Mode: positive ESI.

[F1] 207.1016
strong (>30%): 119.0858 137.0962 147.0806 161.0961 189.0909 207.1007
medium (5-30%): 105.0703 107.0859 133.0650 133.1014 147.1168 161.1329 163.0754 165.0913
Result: Composition C12H15O3+; not identified further. Eluted at 4.9 min.
Peaks: m/z 105.0703 C8H9+; m/z 107.0859 C8H11+; m/z 119.0858 C9H11+; m/z 133.0650 C9H9O+; m/z 133.1014 C10H13+; m/z 137.0962 C9H13O+; m/z 147.0806 C10H11O+; m/z 161.0961 C11H13O+; m/z 163.0754 C10H11O2+; m/z 165.0913 C10H13O2+; m/z 189.0909 C12H13O2+; m/z 207.1007 precursor

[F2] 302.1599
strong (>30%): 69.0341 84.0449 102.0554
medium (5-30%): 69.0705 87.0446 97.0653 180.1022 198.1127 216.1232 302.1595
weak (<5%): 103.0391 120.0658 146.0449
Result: Likely formula C14H23NO6 ([M+H]+, ion C14H24NO6+). Eluted at 4.9 min.
Peaks: m/z 69.0341 C4H5O+; m/z 69.0705 C5H9+; m/z 84.0449 C4H6NO+; m/z 87.0446 C4H7O2+; m/z 97.0653 C6H9O+; m/z 102.0554 C4H8NO2+; m/z 103.0391 C4H7O3+; m/z 120.0658 C4H10NO3+; m/z 146.0449 C5H8NO4+; m/z 180.1022 C10H14NO2+; m/z 198.1127 C10H16NO3+; m/z 216.1232 C10H18NO4+; m/z 302.1595 precursor

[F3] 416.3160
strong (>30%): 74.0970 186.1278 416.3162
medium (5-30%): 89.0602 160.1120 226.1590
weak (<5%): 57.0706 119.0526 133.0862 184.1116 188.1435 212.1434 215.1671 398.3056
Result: Composition C26H42NO3+; not identified further. Eluted at 5.0 min.
Peaks: m/z 57.0706 C4H9+; m/z 74.0970 C4H12N+; m/z 160.1120 C11H14N+; m/z 186.1278 C13H16N+; m/z 188.1435 C13H18N+; m/z 212.1434 C15H18N+; m/z 226.1590 C16H20N+; m/z 398.3056 C26H40NO2+; m/z 416.3162 precursor

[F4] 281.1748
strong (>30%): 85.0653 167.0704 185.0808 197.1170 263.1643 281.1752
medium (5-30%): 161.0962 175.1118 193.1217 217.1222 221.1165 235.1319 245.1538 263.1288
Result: Likely formula C16H24O4 ([M+H]+, ion C16H25O4+). Eluted at 5.0 min.
Peaks: m/z 85.0653 C5H9O+; m/z 161.0962 C11H13O+; m/z 167.0704 C9H11O3+; m/z 175.1118 C12H15O+; m/z 185.0808 C9H13O4+; m/z 197.1170 C11H17O3+; m/z 217.1222 C14H17O2+; m/z 245.1538 C16H21O2+; m/z 263.1643 C16H23O3+; m/z 281.1752 precursor

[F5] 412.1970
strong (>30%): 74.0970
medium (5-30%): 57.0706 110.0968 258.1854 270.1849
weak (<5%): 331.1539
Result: Composition C20H30NO8+; not identified further. Eluted at 5.1 min.
Peaks: m/z 57.0706 C4H9+; m/z 258.1854 C17H24NO+

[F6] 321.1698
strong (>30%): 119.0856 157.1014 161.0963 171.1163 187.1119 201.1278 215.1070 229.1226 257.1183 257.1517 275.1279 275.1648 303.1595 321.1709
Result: Likely formula C18H24O5 ([M+H]+, ion C18H25O5+). Eluted at 5.1 min.
Peaks: m/z 119.0856 C9H11+; m/z 157.1014 C12H13+; m/z 161.0963 C11H13O+; m/z 171.1163 C13H15+; m/z 187.1119 C13H15O+; m/z 201.1278 C14H17O+; m/z 215.1070 C14H15O2+; m/z 229.1226 C15H17O2+; m/z 257.1183 C16H17O3+; m/z 275.1279 C16H19O4+; m/z 275.1648 C17H23O3+; m/z 303.1595 C18H23O4+; m/z 321.1709 precursor

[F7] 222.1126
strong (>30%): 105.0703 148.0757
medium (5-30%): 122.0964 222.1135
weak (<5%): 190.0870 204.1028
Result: Likely formula C12H15NO3 ([M+H]+, ion C12H16NO3+). Likely class: Fatty Acyls. Eluted at 5.1 min.
Peaks: m/z 105.0703 C8H9+; m/z 122.0964 C8H12N+; m/z 148.0757 C9H10NO+; m/z 190.0870 C11H12NO2+; m/z 204.1028 C12H14NO2+; m/z 222.1135 precursor
Chance of each structure for C12H15NO3 [M+H]+: methyl 3-oxo-3-(2-phenylethylamino)propanoate, COC(=O)CC(=O)NCCc1ccccc1, p=0.18; O=C(O)CCC(=O)NCCc1ccccc1, p=0.04; something else, p=0.78

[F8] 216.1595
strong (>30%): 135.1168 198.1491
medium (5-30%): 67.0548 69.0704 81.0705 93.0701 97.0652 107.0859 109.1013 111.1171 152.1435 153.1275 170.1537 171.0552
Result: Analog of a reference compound (CCCC(C)CC(CN)CC(=O)O); mass difference +27.9949, +CO. Formula C11H21NO3, [M+H]+. The scaffold is a hypothesis. Eluted at 5.2 min.
Peaks: m/z 67.0548 C5H7+; m/z 69.0704 C5H9+; m/z 81.0705 C6H9+; m/z 93.0701 C7H9+; m/z 97.0652 C6H9O+; m/z 107.0859 C8H11+; m/z 109.1013 C8H13+; m/z 111.1171 C8H15+; m/z 135.1168 C10H15+; m/z 152.1435 C10H18N+; m/z 153.1275 C10H17O+; m/z 170.1537 C10H20NO+; m/z 198.1491 C11H20NO2+

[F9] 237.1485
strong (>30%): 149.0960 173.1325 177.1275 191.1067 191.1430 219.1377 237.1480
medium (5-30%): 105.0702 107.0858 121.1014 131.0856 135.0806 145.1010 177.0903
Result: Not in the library, but it fragments like Rupestonic acid (C=C(C(=O)O)C1CCC(C)C2CC(=O)C(C)=C2C1) offset by -12.0000 = -C. That gives C14H20O3 ([M+H]+). Treat the relationship as a lead only. Eluted at 5.2 min.
Peaks: m/z 105.0702 C8H9+; m/z 107.0858 C8H11+; m/z 121.1014 C9H13+; m/z 131.0856 C10H11+; m/z 135.0806 C9H11O+; m/z 145.1010 C11H13+; m/z 149.0960 C10H13O+; m/z 173.1325 C13H17+; m/z 177.1275 C12H17O+; m/z 191.1430 C13H19O+; m/z 219.1377 C14H19O2+; m/z 237.1480 precursor

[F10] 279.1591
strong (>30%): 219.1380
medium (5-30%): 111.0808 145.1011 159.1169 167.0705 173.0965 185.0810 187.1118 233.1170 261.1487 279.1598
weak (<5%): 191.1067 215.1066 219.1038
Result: Likely formula C16H22O4 ([M+H]+, ion C16H23O4+). Eluted at 5.2 min.
Peaks: m/z 111.0808 C7H11O+; m/z 145.1011 C11H13+; m/z 159.1169 C12H15+; m/z 167.0705 C9H11O3+; m/z 173.0965 C12H13O+; m/z 185.0810 C9H13O4+; m/z 187.1118 C13H15O+; m/z 191.1067 C12H15O2+; m/z 215.1066 C14H15O2+; m/z 219.1380 C14H19O2+; m/z 233.1170 C14H17O3+; m/z 261.1487 C16H21O3+; m/z 279.1598 precursor

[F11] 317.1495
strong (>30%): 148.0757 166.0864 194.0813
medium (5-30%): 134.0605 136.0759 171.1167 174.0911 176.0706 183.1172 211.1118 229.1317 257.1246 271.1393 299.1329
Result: Composition C17H21N2O4+; not identified further. Eluted at 5.2 min.
Peaks: m/z 134.0605 C8H8NO+; m/z 136.0759 C8H10NO+; m/z 148.0757 C9H10NO+; m/z 166.0864 C9H12NO2+; m/z 171.1167 C13H15+; m/z 174.0911 C11H12NO+; m/z 176.0706 C10H10NO2+; m/z 183.1172 C14H15+; m/z 194.0813 C10H12NO3+; m/z 211.1118 C15H15O+

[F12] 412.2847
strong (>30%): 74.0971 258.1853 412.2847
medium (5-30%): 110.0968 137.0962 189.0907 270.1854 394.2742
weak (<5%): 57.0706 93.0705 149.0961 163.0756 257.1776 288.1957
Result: Composition C26H38NO3+; not identified further. Eluted at 5.2 min.
Peaks: m/z 57.0706 C4H9+; m/z 74.0971 C4H12N+; m/z 93.0705 C7H9+; m/z 110.0968 C7H12N+; m/z 137.0962 C9H13O+; m/z 149.0961 C10H13O+; m/z 163.0756 C10H11O2+; m/z 189.0907 C12H13O2+; m/z 258.1853 C17H24NO+; m/z 270.1854 C18H24NO+; m/z 288.1957 C18H26NO2+; m/z 394.2742 C26H36NO2+; m/z 412.2847 precursor

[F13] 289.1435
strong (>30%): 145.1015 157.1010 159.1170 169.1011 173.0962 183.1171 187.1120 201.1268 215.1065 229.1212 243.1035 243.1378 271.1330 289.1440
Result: Composition C17H21O4+; not identified further. Eluted at 5.2 min.
Peaks: m/z 145.1015 C11H13+; m/z 157.1010 C12H13+; m/z 159.1170 C12H15+; m/z 169.1011 C13H13+; m/z 173.0962 C12H13O+; m/z 183.1171 C14H15+; m/z 187.1120 C13H15O+; m/z 215.1065 C14H15O2+; m/z 243.1378 C16H19O2+; m/z 271.1330 C17H19O3+; m/z 289.1440 precursor

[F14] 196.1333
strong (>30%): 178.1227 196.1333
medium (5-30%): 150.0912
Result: Composition C11H18NO2+; not identified further. Eluted at 5.2 min.
Peaks: m/z 150.0912 C9H12NO+; m/z 178.1227 C11H16NO+; m/z 196.1333 precursor

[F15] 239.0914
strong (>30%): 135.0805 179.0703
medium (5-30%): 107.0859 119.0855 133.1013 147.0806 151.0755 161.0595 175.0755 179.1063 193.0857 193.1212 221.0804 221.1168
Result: Likely formula C12H14O5 ([M+H]+, ion C12H15O5+). Eluted at 5.3 min.
Peaks: m/z 107.0859 C8H11+; m/z 119.0855 C9H11+; m/z 133.1013 C10H13+; m/z 135.0805 C9H11O+; m/z 147.0806 C10H11O+; m/z 151.0755 C9H11O2+; m/z 161.0595 C10H9O2+; m/z 175.0755 C11H11O2+; m/z 179.0703 C10H11O3+; m/z 193.0857 C11H13O3+

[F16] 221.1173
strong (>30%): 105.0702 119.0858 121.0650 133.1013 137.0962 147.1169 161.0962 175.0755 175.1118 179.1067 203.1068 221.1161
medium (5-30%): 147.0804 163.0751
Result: Unassigned. Eluted at 5.3 min.

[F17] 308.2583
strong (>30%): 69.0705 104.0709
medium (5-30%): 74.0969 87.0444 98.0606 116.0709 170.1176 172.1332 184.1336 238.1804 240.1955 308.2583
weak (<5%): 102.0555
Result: Composition C19H34NO2+; not identified further. Eluted at 5.3 min.
Peaks: m/z 69.0705 C5H9+; m/z 74.0969 C4H12N+; m/z 87.0444 C4H7O2+; m/z 98.0606 C5H8NO+; m/z 102.0555 C4H8NO2+; m/z 104.0709 C4H10NO2+; m/z 116.0709 C5H10NO2+; m/z 170.1176 C9H16NO2+; m/z 172.1332 C9H18NO2+; m/z 184.1336 C10H18NO2+; m/z 238.1804 C14H24NO2+; m/z 240.1955 C14H26NO2+; m/z 308.2583 precursor

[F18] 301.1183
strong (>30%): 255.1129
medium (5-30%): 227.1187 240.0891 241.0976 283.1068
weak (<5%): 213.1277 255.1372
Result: Likely formula C16H16N2O4 ([M+H]+, ion C16H17N2O4+). Eluted at 5.3 min.
Peaks: m/z 213.1277 C15H17O+; m/z 227.1187 C14H15N2O+; m/z 240.0891 C14H12N2O2+•; m/z 241.0976 C14H13N2O2+; m/z 255.1129 C15H15N2O2+
Chance of each structure for C16H16N2O4 [M+H]+: C=CC1=C(C)C(=CC2=C(C)C(=CCC(=O)O)C(=O)N2)NC1=O (in silico), p=0.05; C=CC1=C(C)C(=O)NC1=CC1=C(C)C(=CCC(=O)O)C(=O)N1 (in silico), p=0.05; something else, p=0.90

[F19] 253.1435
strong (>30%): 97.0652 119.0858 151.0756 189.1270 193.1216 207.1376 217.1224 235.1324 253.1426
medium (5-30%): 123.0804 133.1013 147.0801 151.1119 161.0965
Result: Composition C14H21O4+; not identified further. Eluted at 5.3 min.
Peaks: m/z 97.0652 C6H9O+; m/z 119.0858 C9H11+; m/z 123.0804 C8H11O+; m/z 133.1013 C10H13+; m/z 147.0801 C10H11O+; m/z 151.0756 C9H11O2+; m/z 151.1119 C10H15O+; m/z 161.0965 C11H13O+; m/z 189.1270 C13H17O+; m/z 207.1376 C13H19O2+; m/z 217.1224 C14H17O2+; m/z 253.1426 precursor

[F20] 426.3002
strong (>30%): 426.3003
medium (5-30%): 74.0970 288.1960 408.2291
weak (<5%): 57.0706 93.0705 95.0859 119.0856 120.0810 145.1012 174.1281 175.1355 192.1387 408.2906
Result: Composition C27H40NO3+; not identified further. Eluted at 5.4 min.
Peaks: m/z 57.0706 C4H9+; m/z 74.0970 C4H12N+; m/z 93.0705 C7H9+; m/z 95.0859 C7H11+; m/z 119.0856 C9H11+; m/z 120.0810 C8H10N+; m/z 145.1012 C11H13+; m/z 174.1281 C12H16N+; m/z 192.1387 C12H18NO+; m/z 288.1960 C18H26NO2+; m/z 408.2906 C27H38NO2+; m/z 426.3003 precursor

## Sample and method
Source given for the study: environmental samples
Mass spectrometer: Q Exactive HF
Preparation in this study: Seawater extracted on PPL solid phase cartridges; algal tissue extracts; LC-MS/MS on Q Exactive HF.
Setting: kelp forest site 2
Extract: PPL solid phase extraction
Material: seawater dissolved organic matter
Water position: Benthos
Project: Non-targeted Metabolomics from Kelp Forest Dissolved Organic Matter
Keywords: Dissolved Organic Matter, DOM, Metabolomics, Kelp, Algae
